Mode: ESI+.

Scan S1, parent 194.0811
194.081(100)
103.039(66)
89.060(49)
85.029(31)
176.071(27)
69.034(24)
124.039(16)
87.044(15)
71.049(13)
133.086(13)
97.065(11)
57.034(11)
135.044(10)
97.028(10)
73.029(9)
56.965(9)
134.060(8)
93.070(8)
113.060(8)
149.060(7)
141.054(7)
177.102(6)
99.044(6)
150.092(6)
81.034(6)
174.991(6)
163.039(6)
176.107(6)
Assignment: The ion is C10H12NO3+. It comes off at 22 s.
Peak assignments: m/z 57.034 C3H5O+; m/z 69.034 C4H5O+; m/z 71.049 C4H7O+; m/z 73.029 C3H5O2+; m/z 81.034 C5H5O+; m/z 85.029 C4H5O2+; m/z 87.044 C4H7O2+; m/z 89.060 C4H9O2+; m/z 93.070 C7H9+; m/z 97.028 C5H5O2+; m/z 97.065 C6H9O+; m/z 99.044 C5H7O2+; m/z 103.039 C4H7O3+; m/z 113.060 C6H9O2+; m/z 124.039 C6H6NO2+; m/z 134.060 C8H8NO+; m/z 135.044 C8H7O2+; m/z 141.054 C7H9O3+; m/z 149.060 C9H9O2+; m/z 150.092 C9H12NO+; m/z 163.039 C9H7O3+; m/z 176.071 C10H10NO2+; m/z 194.081 C10H12NO3+ (precursor)

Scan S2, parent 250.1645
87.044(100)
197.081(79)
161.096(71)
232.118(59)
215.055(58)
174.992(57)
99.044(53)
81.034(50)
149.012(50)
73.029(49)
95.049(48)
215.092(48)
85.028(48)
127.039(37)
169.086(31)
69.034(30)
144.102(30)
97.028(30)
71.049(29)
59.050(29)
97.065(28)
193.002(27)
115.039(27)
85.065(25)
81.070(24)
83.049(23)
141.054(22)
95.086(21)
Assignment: The ion is C11H24NO5+. This ion alone may not settle the call. It comes off at 24 s.
Peak assignments: m/z 59.050 C3H7O+; m/z 69.034 C4H5O+; m/z 71.049 C4H7O+; m/z 73.029 C3H5O2+; m/z 81.034 C5H5O+; m/z 81.070 C6H9+; m/z 83.049 C5H7O+; m/z 85.028 C4H5O2+; m/z 85.065 C5H9O+; m/z 87.044 C4H7O2+; m/z 95.049 C6H7O+; m/z 95.086 C7H11+; m/z 97.028 C5H5O2+; m/z 97.065 C6H9O+; m/z 99.044 C5H7O2+; m/z 115.039 C5H7O3+; m/z 127.039 C6H7O3+; m/z 144.102 C7H14NO2+; m/z 161.096 C11H13O+; m/z 169.086 C9H13O3+

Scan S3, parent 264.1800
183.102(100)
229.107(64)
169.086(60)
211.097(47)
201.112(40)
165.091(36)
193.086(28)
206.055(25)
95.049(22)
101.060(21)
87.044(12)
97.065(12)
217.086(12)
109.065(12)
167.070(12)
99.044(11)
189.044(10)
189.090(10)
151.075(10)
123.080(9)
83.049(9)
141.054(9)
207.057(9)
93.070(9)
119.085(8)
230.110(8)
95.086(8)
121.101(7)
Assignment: The ion is C12H26NO5+. This ion alone may not settle the call. It comes off at 55 s.
Peak assignments: m/z 83.049 C5H7O+; m/z 87.044 C4H7O2+; m/z 93.070 C7H9+; m/z 95.049 C6H7O+; m/z 95.086 C7H11+; m/z 97.065 C6H9O+; m/z 99.044 C5H7O2+; m/z 101.060 C5H9O2+; m/z 109.065 C7H9O+; m/z 119.085 C9H11+; m/z 121.101 C9H13+; m/z 123.080 C8H11O+; m/z 141.054 C7H9O3+; m/z 151.075 C9H11O2+; m/z 165.091 C10H13O2+; m/z 169.086 C9H13O3+; m/z 183.102 C10H15O3+; m/z 201.112 C10H17O4+

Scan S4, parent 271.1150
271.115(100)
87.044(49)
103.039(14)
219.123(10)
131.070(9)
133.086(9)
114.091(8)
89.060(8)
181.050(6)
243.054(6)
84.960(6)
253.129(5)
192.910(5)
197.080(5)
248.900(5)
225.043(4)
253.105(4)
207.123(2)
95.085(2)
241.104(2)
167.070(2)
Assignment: The ion is C11H20NaO6+. This ion alone may not settle the call. It comes off at 76 s.
Peak assignments: m/z 87.044 C4H7O2+; m/z 89.060 C4H9O2+; m/z 95.085 C7H11+; m/z 103.039 C4H7O3+; m/z 131.070 C6H11O3+; m/z 133.086 C6H13O3+; m/z 167.070 C9H11O3+; m/z 207.123 C9H19O5+; m/z 219.123 C10H19O5+; m/z 241.104 C10H18NaO5+; m/z 253.105 C11H18NaO5+; m/z 271.115 C11H20NaO6+ (precursor)

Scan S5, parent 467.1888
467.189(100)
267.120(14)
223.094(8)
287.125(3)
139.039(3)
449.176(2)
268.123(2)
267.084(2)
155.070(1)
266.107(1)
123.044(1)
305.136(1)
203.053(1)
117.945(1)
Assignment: Tentative composition C21H32NaO10+. It comes off at 94 s.
Peak assignments: m/z 123.044 C7H7O2+; m/z 139.039 C7H7O3+; m/z 155.070 C8H11O3+; m/z 203.053 C6H12NaO6+; m/z 223.094 C10H16NaO4+; m/z 267.084 C11H16NaO6+; m/z 267.120 C12H20NaO5+; m/z 287.125 C15H20NaO4+; m/z 305.136 C15H22NaO5+; m/z 449.176 C21H30NaO9+; m/z 467.189 C21H32NaO10+ (precursor)

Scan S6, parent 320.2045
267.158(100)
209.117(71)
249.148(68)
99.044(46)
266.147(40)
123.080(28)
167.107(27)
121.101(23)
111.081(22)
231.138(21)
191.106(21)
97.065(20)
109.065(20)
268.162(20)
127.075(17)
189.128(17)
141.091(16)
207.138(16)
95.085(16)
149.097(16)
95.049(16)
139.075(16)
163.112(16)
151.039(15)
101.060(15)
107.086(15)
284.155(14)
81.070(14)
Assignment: Ion C15H30NO6+, likely [M+NH4]+ of C15H26O6; structure open. It comes off at 108 s.
Peak assignments: m/z 81.070 C6H9+; m/z 95.049 C6H7O+; m/z 95.085 C7H11+; m/z 97.065 C6H9O+; m/z 99.044 C5H7O2+; m/z 101.060 C5H9O2+; m/z 107.086 C8H11+; m/z 109.065 C7H9O+; m/z 111.081 C7H11O+; m/z 121.101 C9H13+; m/z 123.080 C8H11O+; m/z 127.075 C7H11O2+; m/z 139.075 C8H11O2+; m/z 141.091 C8H13O2+; m/z 149.097 C10H13O+; m/z 151.039 C8H7O3+; m/z 163.112 C11H15O+; m/z 167.107 C10H15O2+; m/z 189.128 C13H17O+; m/z 191.106 C12H15O2+; m/z 207.138 C13H19O2+; m/z 209.117 C12H17O3+; m/z 231.138 C15H19O2+; m/z 249.148 C15H21O3+; m/z 267.158 C15H23O4+

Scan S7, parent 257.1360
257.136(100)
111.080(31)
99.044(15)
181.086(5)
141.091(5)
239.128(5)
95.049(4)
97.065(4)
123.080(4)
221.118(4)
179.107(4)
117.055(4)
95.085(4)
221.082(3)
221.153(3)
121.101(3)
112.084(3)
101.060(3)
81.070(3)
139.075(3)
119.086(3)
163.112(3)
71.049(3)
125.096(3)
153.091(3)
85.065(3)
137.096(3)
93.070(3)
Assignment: Ion C11H22NaO5+, likely [M+Na]+ of C11H22O5; structure open. This ion alone may not settle the call. It comes off at 120 s.
Peak assignments: m/z 71.049 C4H7O+; m/z 81.070 C6H9+; m/z 85.065 C5H9O+; m/z 93.070 C7H9+; m/z 95.049 C6H7O+; m/z 95.085 C7H11+; m/z 97.065 C6H9O+; m/z 99.044 C5H7O2+; m/z 101.060 C5H9O2+; m/z 111.080 C7H11O+; m/z 117.055 C5H9O3+; m/z 119.086 C9H11+; m/z 121.101 C9H13+; m/z 123.080 C8H11O+; m/z 125.096 C8H13O+; m/z 137.096 C9H13O+; m/z 139.075 C8H11O2+; m/z 141.091 C8H13O2+; m/z 153.091 C9H13O2+; m/z 163.112 C11H15O+; m/z 179.107 C11H15O2+; m/z 257.136 C11H22NaO5+ (precursor)

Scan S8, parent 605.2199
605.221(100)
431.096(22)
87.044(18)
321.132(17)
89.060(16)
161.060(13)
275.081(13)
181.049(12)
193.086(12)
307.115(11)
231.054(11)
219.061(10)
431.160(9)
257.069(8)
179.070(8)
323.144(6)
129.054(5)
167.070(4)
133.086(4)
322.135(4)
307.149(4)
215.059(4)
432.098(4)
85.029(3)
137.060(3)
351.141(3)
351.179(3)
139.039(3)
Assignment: Ion C28H38NaO13+, likely [M+Na]+ of C28H38O13; structure open. It comes off at 122 s.
Peak assignments: m/z 85.029 C4H5O2+; m/z 87.044 C4H7O2+; m/z 89.060 C4H9O2+; m/z 129.054 C6H9O3+; m/z 133.086 C6H13O3+; m/z 137.060 C8H9O2+; m/z 139.039 C7H7O3+; m/z 161.060 C10H9O2+; m/z 167.070 C9H11O3+; m/z 179.070 C10H11O3+; m/z 181.049 C9H9O4+; m/z 193.086 C11H13O3+; m/z 307.115 C14H20NaO6+; m/z 307.149 C24H19+; m/z 323.144 C24H19O+; m/z 351.141 C16H24NaO7+; m/z 431.096 C19H20NaO10+; m/z 605.221 C28H38NaO13+ (precursor)
Chance of each structure for C28H38O13 [M+Na]+: Lyoniresinol 9'-glucoside, COc1cc(C2c3c(cc(OC)c(O)c3OC)CC(CO)C2COC2OC(CO)C(O)C(O)C2O)cc(OC)c1O: 25%; COc1cc(C2c3c(cc(OC)c(O)c3OC)CC(CO)C2C2(OC)OC(CO)C(O)C(O)C2O)cc(OC)c1O: 9%; Lyoniresinol 9-glucoside, COc1cc(C2c3c(cc(OC)c(O)c3OC)CC(COC3OC(CO)C(O)C(O)C3O)C2CO)cc(OC)c1O: 4%; something else: 62%

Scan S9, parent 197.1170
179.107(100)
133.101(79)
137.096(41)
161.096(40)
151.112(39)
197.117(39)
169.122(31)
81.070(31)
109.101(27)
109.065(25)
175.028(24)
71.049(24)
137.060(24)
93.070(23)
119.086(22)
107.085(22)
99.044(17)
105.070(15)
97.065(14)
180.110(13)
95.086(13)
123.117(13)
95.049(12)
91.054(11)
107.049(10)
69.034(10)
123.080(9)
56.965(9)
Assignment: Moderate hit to Loliolide, CC1(C)CC(O)CC2(C)OC(=O)C=C12; C11H16O3 as [M+H]+. The formula is firmer than the structure. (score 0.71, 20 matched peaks). It comes off at 125 s.
Peak assignments: m/z 81.070 C6H9+; m/z 91.054 C7H7+; m/z 93.070 C7H9+; m/z 95.049 C6H7O+; m/z 95.086 C7H11+; m/z 99.044 C5H7O2+; m/z 105.070 C8H9+; m/z 107.085 C8H11+; m/z 109.065 C7H9O+; m/z 109.101 C8H13+; m/z 119.086 C9H11+; m/z 123.080 C8H11O+; m/z 123.117 C9H15+; m/z 133.101 C10H13+; m/z 137.060 C8H9O2+; m/z 137.096 C9H13O+; m/z 151.112 C10H15O+; m/z 161.096 C11H13O+; m/z 169.122 C10H17O2+; m/z 179.107 C11H15O2+; m/z 197.117 C11H17O3+ (precursor)

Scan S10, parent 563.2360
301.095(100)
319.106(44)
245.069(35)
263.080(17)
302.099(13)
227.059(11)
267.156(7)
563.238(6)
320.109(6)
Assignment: C32H33F2N2O5+ fits the precursor and fragments; [M+H]+ of C32H32F2N2O5. Structure not assigned. It comes off at 134 s.
Peak assignments: m/z 263.080 C13H13NO5+•; m/z 267.156 C16H21F2O+; m/z 301.095 C16H15NO5+•; m/z 319.106 C19H15N2O3+; m/z 563.238 C32H33F2N2O5+ (precursor)

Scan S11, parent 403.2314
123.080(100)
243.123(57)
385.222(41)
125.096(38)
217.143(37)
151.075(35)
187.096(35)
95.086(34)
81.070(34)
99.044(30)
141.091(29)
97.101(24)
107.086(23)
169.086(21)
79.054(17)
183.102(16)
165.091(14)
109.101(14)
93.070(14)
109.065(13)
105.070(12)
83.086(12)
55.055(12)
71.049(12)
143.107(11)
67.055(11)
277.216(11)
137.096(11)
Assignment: Level 4: C20H34O8 | [M+H]+. It comes off at 170 s.
Peak assignments: m/z 55.055 C4H7+; m/z 67.055 C5H7+; m/z 71.049 C4H7O+; m/z 79.054 C6H7+; m/z 81.070 C6H9+; m/z 83.086 C6H11+; m/z 93.070 C7H9+; m/z 95.086 C7H11+; m/z 97.101 C7H13+; m/z 99.044 C5H7O2+; m/z 105.070 C8H9+; m/z 107.086 C8H11+; m/z 109.065 C7H9O+; m/z 109.101 C8H13+; m/z 123.080 C8H11O+; m/z 125.096 C8H13O+; m/z 137.096 C9H13O+; m/z 141.091 C8H13O2+; m/z 143.107 C8H15O2+; m/z 151.075 C9H11O2+; m/z 165.091 C10H13O2+; m/z 169.086 C9H13O3+; m/z 183.102 C10H15O3+; m/z 187.096 C9H15O4+; m/z 217.143 C11H21O4+; m/z 243.123 C12H19O5+; m/z 277.216 C18H29O2+; m/z 385.222 C20H33O7+

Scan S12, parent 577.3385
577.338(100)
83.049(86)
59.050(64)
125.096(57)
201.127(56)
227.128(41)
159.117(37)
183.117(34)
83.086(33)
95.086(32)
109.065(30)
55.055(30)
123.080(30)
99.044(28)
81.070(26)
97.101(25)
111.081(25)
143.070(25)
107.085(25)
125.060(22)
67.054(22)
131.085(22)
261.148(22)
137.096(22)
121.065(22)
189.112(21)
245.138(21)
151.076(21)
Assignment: The ion is C32H49O9+. It comes off at 188 s.
Peak assignments: m/z 55.055 C4H7+; m/z 59.050 C3H7O+; m/z 67.054 C5H7+; m/z 81.070 C6H9+; m/z 83.049 C5H7O+; m/z 83.086 C6H11+; m/z 95.086 C7H11+; m/z 97.101 C7H13+; m/z 99.044 C5H7O2+; m/z 107.085 C8H11+; m/z 109.065 C7H9O+; m/z 111.081 C7H11O+; m/z 121.065 C8H9O+; m/z 123.080 C8H11O+; m/z 125.060 C7H9O2+; m/z 125.096 C8H13O+; m/z 131.085 C10H11+; m/z 137.096 C9H13O+; m/z 143.070 C7H11O3+; m/z 151.076 C9H11O2+; m/z 159.117 C12H15+; m/z 183.117 C14H15+; m/z 189.112 C9H17O4+; m/z 201.127 C14H17O+; m/z 227.128 C12H19O4+; m/z 245.138 C12H21O5+; m/z 261.148 C16H21O3+; m/z 577.338 C32H49O9+ (precursor)

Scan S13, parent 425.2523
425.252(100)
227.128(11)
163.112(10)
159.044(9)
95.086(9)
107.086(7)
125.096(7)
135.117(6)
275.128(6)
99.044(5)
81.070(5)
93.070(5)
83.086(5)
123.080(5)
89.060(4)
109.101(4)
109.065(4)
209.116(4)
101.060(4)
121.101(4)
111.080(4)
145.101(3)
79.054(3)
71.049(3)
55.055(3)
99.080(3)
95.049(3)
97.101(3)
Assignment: Ion C23H37O7+, likely [M+H]+ of C23H36O7; structure open. It comes off at 196 s.
Peak assignments: m/z 55.055 C4H7+; m/z 71.049 C4H7O+; m/z 79.054 C6H7+; m/z 81.070 C6H9+; m/z 83.086 C6H11+; m/z 89.060 C4H9O2+; m/z 93.070 C7H9+; m/z 95.049 C6H7O+; m/z 95.086 C7H11+; m/z 97.101 C7H13+; m/z 99.044 C5H7O2+; m/z 99.080 C6H11O+; m/z 101.060 C5H9O2+; m/z 107.086 C8H11+; m/z 109.065 C7H9O+; m/z 109.101 C8H13+; m/z 111.080 C7H11O+; m/z 121.101 C9H13+; m/z 123.080 C8H11O+; m/z 125.096 C8H13O+; m/z 135.117 C10H15+; m/z 145.101 C11H13+; m/z 159.044 C10H7O2+; m/z 163.112 C11H15O+; m/z 227.128 C12H19O4+; m/z 425.252 C23H37O7+ (precursor)

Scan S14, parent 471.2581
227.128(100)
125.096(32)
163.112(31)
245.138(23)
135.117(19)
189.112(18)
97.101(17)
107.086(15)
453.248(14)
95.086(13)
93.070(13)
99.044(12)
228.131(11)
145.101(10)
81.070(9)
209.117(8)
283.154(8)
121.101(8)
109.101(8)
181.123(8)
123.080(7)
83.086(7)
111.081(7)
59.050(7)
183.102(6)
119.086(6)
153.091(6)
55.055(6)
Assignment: Tentative composition C24H39O9+. It comes off at 203 s.
Peak assignments: m/z 55.055 C4H7+; m/z 59.050 C3H7O+; m/z 81.070 C6H9+; m/z 83.086 C6H11+; m/z 93.070 C7H9+; m/z 95.086 C7H11+; m/z 97.101 C7H13+; m/z 99.044 C5H7O2+; m/z 107.086 C8H11+; m/z 109.101 C8H13+; m/z 111.081 C7H11O+; m/z 119.086 C9H11+; m/z 121.101 C9H13+; m/z 123.080 C8H11O+; m/z 125.096 C8H13O+; m/z 135.117 C10H15+; m/z 145.101 C11H13+; m/z 153.091 C9H13O2+; m/z 163.112 C11H15O+; m/z 181.123 C11H17O2+; m/z 183.102 C10H15O3+; m/z 189.112 C9H17O4+; m/z 209.117 C12H17O3+; m/z 227.128 C12H19O4+; m/z 245.138 C12H21O5+; m/z 283.154 C15H23O5+; m/z 453.248 C24H37O8+

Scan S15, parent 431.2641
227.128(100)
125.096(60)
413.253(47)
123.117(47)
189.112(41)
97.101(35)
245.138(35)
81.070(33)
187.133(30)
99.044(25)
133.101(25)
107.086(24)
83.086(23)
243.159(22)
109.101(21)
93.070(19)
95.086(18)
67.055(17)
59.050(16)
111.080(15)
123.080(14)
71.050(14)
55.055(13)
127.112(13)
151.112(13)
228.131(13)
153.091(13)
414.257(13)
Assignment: Tentative composition C22H39O8+. It comes off at 203 s.
Peak assignments: m/z 55.055 C4H7+; m/z 59.050 C3H7O+; m/z 67.055 C5H7+; m/z 71.050 C4H7O+; m/z 81.070 C6H9+; m/z 83.086 C6H11+; m/z 93.070 C7H9+; m/z 95.086 C7H11+; m/z 97.101 C7H13+; m/z 99.044 C5H7O2+; m/z 107.086 C8H11+; m/z 109.101 C8H13+; m/z 111.080 C7H11O+; m/z 123.080 C8H11O+; m/z 123.117 C9H15+; m/z 125.096 C8H13O+; m/z 127.112 C8H15O+; m/z 133.101 C10H13+; m/z 151.112 C10H15O+; m/z 153.091 C9H13O2+; m/z 187.133 C10H19O3+; m/z 189.112 C9H17O4+; m/z 227.128 C12H19O4+; m/z 243.159 C13H23O4+; m/z 245.138 C12H21O5+; m/z 413.253 C22H37O7+

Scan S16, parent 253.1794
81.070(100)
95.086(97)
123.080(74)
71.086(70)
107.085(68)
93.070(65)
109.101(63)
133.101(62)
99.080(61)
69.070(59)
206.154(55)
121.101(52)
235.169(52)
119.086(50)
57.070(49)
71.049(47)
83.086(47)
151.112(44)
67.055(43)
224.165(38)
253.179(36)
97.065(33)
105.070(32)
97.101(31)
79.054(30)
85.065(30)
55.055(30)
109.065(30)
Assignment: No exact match. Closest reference: FA 18:3;O ([M+H]+ 295.2268), shifted by -42.0470 (-C3H6). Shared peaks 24, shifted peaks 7. Likely C15H24O3, observed as [M+H]+. Likely change: C3H6 fewer (shorter chain). The scaffold is a hypothesis. It comes off at 208 s.
Peak assignments: m/z 55.055 C4H7+; m/z 57.070 C4H9+; m/z 67.055 C5H7+; m/z 69.070 C5H9+; m/z 71.049 C4H7O+; m/z 71.086 C5H11+; m/z 79.054 C6H7+; m/z 81.070 C6H9+; m/z 83.086 C6H11+; m/z 93.070 C7H9+; m/z 95.086 C7H11+; m/z 97.065 C6H9O+; m/z 97.101 C7H13+; m/z 99.080 C6H11O+; m/z 105.070 C8H9+; m/z 107.085 C8H11+; m/z 109.065 C7H9O+; m/z 109.101 C8H13+; m/z 119.086 C9H11+; m/z 121.101 C9H13+; m/z 123.080 C8H11O+; m/z 133.101 C10H13+; m/z 151.112 C10H15O+; m/z 235.169 C15H23O2+; m/z 253.179 C15H25O3+ (precursor)

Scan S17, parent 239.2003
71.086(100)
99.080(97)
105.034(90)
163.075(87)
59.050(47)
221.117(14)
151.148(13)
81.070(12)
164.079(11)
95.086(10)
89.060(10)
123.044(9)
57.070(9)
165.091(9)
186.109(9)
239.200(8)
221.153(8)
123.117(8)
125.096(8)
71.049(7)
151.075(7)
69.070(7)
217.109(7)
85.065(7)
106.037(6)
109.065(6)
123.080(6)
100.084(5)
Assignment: Ion C15H27O2+, likely [M+H]+ of C15H26O2; structure open. It comes off at 219 s.
Peak assignments: m/z 57.070 C4H9+; m/z 59.050 C3H7O+; m/z 69.070 C5H9+; m/z 71.049 C4H7O+; m/z 71.086 C5H11+; m/z 81.070 C6H9+; m/z 85.065 C5H9O+; m/z 95.086 C7H11+; m/z 99.080 C6H11O+; m/z 109.065 C7H9O+; m/z 123.080 C8H11O+; m/z 123.117 C9H15+; m/z 125.096 C8H13O+; m/z 151.148 C11H19+; m/z 239.200 C15H27O2+ (precursor)

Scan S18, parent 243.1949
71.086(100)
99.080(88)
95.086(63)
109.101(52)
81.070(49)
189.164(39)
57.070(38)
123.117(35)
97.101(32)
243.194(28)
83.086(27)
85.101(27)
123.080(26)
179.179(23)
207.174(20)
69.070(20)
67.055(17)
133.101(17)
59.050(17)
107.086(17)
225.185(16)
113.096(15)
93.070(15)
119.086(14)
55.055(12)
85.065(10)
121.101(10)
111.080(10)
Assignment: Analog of 16-hydroxypalmitic acid (O=C(O)CCCCCCCCCCCCCCCO); mass difference -30.0470, -C2H6. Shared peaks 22, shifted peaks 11. So [M+H]+ of C14H26O3. Treat the relationship as a lead only. It comes off at 228 s.
Peak assignments: m/z 55.055 C4H7+; m/z 57.070 C4H9+; m/z 67.055 C5H7+; m/z 69.070 C5H9+; m/z 71.086 C5H11+; m/z 81.070 C6H9+; m/z 83.086 C6H11+; m/z 85.065 C5H9O+; m/z 85.101 C6H13+; m/z 93.070 C7H9+; m/z 95.086 C7H11+; m/z 97.101 C7H13+; m/z 99.080 C6H11O+; m/z 107.086 C8H11+; m/z 109.101 C8H13+; m/z 111.080 C7H11O+; m/z 119.086 C9H11+; m/z 121.101 C9H13+; m/z 123.080 C8H11O+; m/z 123.117 C9H15+; m/z 133.101 C10H13+; m/z 189.164 C14H21+; m/z 207.174 C14H23O+; m/z 225.185 C14H25O2+; m/z 243.194 C14H27O3+ (precursor)

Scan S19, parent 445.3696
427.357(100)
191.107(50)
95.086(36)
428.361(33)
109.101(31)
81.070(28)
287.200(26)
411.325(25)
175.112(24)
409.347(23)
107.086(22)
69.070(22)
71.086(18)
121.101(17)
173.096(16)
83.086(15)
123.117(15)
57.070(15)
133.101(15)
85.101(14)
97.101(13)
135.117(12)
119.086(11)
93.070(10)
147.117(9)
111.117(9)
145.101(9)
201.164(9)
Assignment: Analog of Ergosterol peroxide (CC(C)C(C)C=CC(C)C1CCC2C1(C)CCC1C23C=CC2(CC(O)CCC12C)OO3); mass difference +16.0313, +CH4. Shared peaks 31, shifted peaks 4. That gives C29H48O3 ([M+H]+). The formula is firmer than the structure. It comes off at 317 s.
Peak assignments: m/z 57.070 C4H9+; m/z 69.070 C5H9+; m/z 71.086 C5H11+; m/z 81.070 C6H9+; m/z 83.086 C6H11+; m/z 85.101 C6H13+; m/z 93.070 C7H9+; m/z 95.086 C7H11+; m/z 97.101 C7H13+; m/z 107.086 C8H11+; m/z 109.101 C8H13+; m/z 111.117 C8H15+; m/z 119.086 C9H11+; m/z 121.101 C9H13+; m/z 123.117 C9H15+; m/z 133.101 C10H13+; m/z 135.117 C10H15+; m/z 145.101 C11H13+; m/z 147.117 C11H15+; m/z 173.096 C12H13O+; m/z 175.112 C12H15O+; m/z 191.107 C12H15O2+; m/z 409.347 C29H45O+; m/z 411.325 C28H43O2+; m/z 427.357 C29H47O2+

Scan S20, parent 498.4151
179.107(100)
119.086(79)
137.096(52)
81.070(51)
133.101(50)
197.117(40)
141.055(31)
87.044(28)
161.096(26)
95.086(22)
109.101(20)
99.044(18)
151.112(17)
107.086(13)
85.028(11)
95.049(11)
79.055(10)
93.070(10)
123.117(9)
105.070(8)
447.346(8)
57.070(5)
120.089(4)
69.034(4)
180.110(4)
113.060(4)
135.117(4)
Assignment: Tentative composition C29H56NO5+. It comes off at 349 s.
Peak assignments: m/z 57.070 C4H9+; m/z 69.034 C4H5O+; m/z 79.055 C6H7+; m/z 81.070 C6H9+; m/z 85.028 C4H5O2+; m/z 87.044 C4H7O2+; m/z 93.070 C7H9+; m/z 95.049 C6H7O+; m/z 95.086 C7H11+; m/z 99.044 C5H7O2+; m/z 105.070 C8H9+; m/z 107.086 C8H11+; m/z 109.101 C8H13+; m/z 113.060 C6H9O2+; m/z 119.086 C9H11+; m/z 123.117 C9H15+; m/z 133.101 C10H13+; m/z 135.117 C10H15+; m/z 137.096 C9H13O+; m/z 141.055 C7H9O3+; m/z 151.112 C10H15O+; m/z 161.096 C11H13O+; m/z 179.107 C11H15O2+; m/z 197.117 C11H17O3+

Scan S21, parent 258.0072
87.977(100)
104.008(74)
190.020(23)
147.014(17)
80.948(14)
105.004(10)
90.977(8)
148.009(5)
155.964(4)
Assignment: Unknown. It comes off at 428 s.

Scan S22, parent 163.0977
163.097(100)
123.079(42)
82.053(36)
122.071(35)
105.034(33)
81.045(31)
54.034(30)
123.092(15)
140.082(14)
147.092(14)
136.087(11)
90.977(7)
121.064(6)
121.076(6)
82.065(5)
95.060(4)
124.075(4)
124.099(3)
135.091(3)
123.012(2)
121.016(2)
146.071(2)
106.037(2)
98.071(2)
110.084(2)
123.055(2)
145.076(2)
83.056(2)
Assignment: The ion is C8H11N4+. It comes off at 449 s.
Peak assignments: m/z 54.034 C3H4N+; m/z 81.045 C4H5N2+; m/z 82.065 C5H8N+; m/z 95.060 C5H7N2+; m/z 98.071 C4H8N3+; m/z 121.064 C6H7N3+•; m/z 121.076 C7H9N2+; m/z 122.071 C6H8N3+; m/z 123.079 C6H9N3+•; m/z 123.092 C7H11N2+; m/z 136.087 C7H10N3+; m/z 146.071 C8H8N3+; m/z 163.097 C8H11N4+ (precursor)

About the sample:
Organism or sample type: Homo sapiens
MS platform: Q Exactive
Study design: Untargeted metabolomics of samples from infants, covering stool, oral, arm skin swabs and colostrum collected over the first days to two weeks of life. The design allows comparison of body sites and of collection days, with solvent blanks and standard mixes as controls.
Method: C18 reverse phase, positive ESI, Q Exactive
Material: arm skin swab
Time: day 3
Extract: ethanol-water (9:1)
